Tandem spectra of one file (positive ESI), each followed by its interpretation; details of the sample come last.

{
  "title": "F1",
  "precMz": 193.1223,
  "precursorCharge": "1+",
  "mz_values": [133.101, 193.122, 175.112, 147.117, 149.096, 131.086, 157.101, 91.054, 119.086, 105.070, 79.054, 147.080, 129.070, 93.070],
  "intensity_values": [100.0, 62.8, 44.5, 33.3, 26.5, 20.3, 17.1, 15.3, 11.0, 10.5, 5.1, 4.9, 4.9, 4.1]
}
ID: Ion formula C12H17O2+; adduct and structure open. Confidence 1.00. RT 227 s.
Peak formulas, by exact mass: 193.122 C12H17O2+ precursor; 175.112 C12H15O+ (H2O lost); 157.101 C12H13+ (2 H2O lost); 149.096 C10H13O+ (C2H4O lost); 147.117 C11H15+ (CH2O2 lost); 147.080 C10H11O+ (C2H6O lost); 133.101 C10H13+ (C2H4O2 lost); 131.086 C10H11+ (C2H6O2 lost); 129.070 C10H9+ (C2H8O2 lost); 119.086 C9H11+ (C3H6O2 lost); 105.070 C8H9+ (C4H8O2 lost); 93.070 C7H9+; 91.054 C7H7+; 79.054 C6H7+

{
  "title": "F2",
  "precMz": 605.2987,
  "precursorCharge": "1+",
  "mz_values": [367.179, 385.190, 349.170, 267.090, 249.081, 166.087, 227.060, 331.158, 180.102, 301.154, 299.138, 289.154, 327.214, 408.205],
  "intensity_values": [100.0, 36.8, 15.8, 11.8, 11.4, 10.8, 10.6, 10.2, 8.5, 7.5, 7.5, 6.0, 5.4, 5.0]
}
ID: Not annotated. RT 228 s.

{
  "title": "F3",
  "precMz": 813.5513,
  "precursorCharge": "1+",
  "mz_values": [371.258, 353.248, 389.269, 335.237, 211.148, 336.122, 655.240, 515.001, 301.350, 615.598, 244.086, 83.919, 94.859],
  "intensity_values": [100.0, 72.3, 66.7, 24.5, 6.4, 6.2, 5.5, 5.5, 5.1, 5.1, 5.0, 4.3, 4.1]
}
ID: Ion formula C48H77O10+; adduct and structure open. Class: Steroids and steroid derivatives. Confidence 1.00. RT 228 s.
Peak formulas, by exact mass: 389.269 C24H37O4+; 371.258 C24H35O3+; 353.248 C24H33O2+; 335.237 C24H31O+; 211.148 C16H19+

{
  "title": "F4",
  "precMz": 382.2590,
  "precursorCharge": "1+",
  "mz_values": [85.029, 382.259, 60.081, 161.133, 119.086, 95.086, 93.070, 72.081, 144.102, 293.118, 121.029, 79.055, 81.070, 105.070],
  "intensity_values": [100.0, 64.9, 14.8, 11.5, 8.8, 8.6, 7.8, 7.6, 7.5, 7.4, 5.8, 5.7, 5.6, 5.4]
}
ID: CAR 14:3;O, C21H35NO5, [M+H]+; acylcarnitine by its class-specific fragments. Only the carbons, unsaturation and extra oxygens of the chain are known. RT 231 s.
Peak formulas, by exact mass: 382.259 C21H36NO5+ precursor; 161.133 C12H17+; 144.102 C7H14NO2+; 121.029 C7H5O2+; 119.086 C9H11+; 105.070 C8H9+; 95.086 C7H11+; 93.070 C7H9+; 85.029 C4H5O2+; 81.070 C6H9+; 79.055 C6H7+; 72.081 C4H10N+; 60.081 C3H10N+

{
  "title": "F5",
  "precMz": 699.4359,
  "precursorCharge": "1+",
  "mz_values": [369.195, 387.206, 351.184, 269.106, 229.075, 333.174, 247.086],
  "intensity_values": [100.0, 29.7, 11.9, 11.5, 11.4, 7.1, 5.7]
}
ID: Unassigned. RT 231 s.

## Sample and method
Organism: Homo sapiens
Acquired on: Q Exactive
Sample metadata: treatment: bacteriophage therapy with antibiotics; extract: ethanol-water (9:1); time: day 3; method: C18 reverse phase, positive ESI, Q Exactive; clinical group: Staphylococcus aureus device infection; material: feces swab
Dataset: Bacteriophage
Tags: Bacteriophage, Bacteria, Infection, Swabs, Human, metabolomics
